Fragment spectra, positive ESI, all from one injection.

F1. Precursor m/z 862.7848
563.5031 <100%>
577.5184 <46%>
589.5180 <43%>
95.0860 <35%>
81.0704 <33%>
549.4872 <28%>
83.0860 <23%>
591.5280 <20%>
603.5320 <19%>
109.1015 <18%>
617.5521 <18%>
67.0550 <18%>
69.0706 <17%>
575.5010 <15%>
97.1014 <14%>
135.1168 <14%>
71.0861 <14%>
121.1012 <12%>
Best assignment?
[M+NH4]+ of TG 51:2, C54H100O6 (rule-based lipid annotation). Eluted at 16.6 min. Energy setting: 30.
Peak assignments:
67.0550: C5H7+
69.0706: C5H9+
71.0861: C5H11+
81.0704: C6H9+
83.0860: C6H11+
95.0860: C7H11+
97.1014: C7H13+
109.1015: C8H13+
121.1012: C9H13+
135.1168: C10H15+
617.5521: C40H73O4+

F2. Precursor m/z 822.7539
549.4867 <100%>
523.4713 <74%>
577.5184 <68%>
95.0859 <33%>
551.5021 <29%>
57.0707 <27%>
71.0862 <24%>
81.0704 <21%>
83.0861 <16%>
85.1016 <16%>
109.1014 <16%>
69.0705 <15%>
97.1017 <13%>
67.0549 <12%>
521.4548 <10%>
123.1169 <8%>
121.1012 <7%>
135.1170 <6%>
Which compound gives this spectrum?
Lipid: TG 48:1 (C51H96O6, [M+NH4]+). Eluted at 16.6 min. Energy setting: 30.
Peak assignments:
57.0707: C4H9+
67.0549: C5H7+
69.0705: C5H9+
71.0862: C5H11+
81.0704: C6H9+
83.0861: C6H11+
85.1016: C6H13+
95.0859: C7H11+
97.1017: C7H13+
109.1014: C8H13+
121.1012: C9H13+
123.1169: C9H15+
135.1170: C10H15+

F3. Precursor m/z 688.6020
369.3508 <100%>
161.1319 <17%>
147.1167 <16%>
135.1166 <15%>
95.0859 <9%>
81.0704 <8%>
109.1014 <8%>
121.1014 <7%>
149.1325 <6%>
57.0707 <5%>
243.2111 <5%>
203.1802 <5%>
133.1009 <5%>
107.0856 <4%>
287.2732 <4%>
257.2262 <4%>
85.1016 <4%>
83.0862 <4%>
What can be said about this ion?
Level 3: CE 20:5 | C47H74O2 | [M+NH4]+. Eluted at 16.7 min. Energy setting: 30.
Peak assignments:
57.0707: C4H9+
81.0704: C6H9+
83.0862: C6H11+
85.1016: C6H13+
95.0859: C7H11+
107.0856: C8H11+
109.1014: C8H13+
121.1014: C9H13+
133.1009: C10H13+
135.1166: C10H15+
147.1167: C11H15+
149.1325: C11H17+
203.1802: C15H23+
243.2111: C18H27+
257.2262: C19H29+
287.2732: C21H35+

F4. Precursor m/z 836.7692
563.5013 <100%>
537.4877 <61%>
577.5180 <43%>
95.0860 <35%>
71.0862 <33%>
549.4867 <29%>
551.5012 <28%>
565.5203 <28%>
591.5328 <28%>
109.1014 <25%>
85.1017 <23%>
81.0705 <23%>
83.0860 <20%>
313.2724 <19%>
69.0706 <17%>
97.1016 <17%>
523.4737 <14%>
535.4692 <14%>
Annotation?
triacylglycerol; TG 49:1; C52H98O6; [M+NH4]+. Only the total of carbons and double bonds is known. Eluted at 16.7 min. Energy setting: 30.
Peak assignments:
69.0706: C5H9+
71.0862: C5H11+
81.0705: C6H9+
83.0860: C6H11+
85.1017: C6H13+
95.0860: C7H11+
97.1016: C7H13+
109.1014: C8H13+
523.4737: C33H63O4+
537.4877: C34H65O4+
565.5203: C36H69O4+

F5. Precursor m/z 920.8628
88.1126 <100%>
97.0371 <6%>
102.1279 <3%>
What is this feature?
The ion is C58H114NO6+. Likely class: Glycerolipids. (p = 0.92). Eluted at 16.8 min. Energy setting: 30.

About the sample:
Species: Mus musculus
Instrument: Thermo Q Exactive Plus Orbitrap
Study design: Mouse N2A cells lacking Piezo1 were transfected with an empty tdTomato vector (mock), TMEM120A or TMEM120B. Lipid profiles were compared to test whether TMEM120A changes cellular lipid content, which could explain its inhibition of PIEZO2 channels.
Run details: method: positive ionization, reversed phase lipidomics; time: 48 hours after transfection; material: Neuro2A cells; strain: N2A Piezo1 knockout cell line; chromatography: Reversed phase; Agilent InfinityLab Poroshell 120 EC-C18 (100 x 3mm,2.7um)
Project: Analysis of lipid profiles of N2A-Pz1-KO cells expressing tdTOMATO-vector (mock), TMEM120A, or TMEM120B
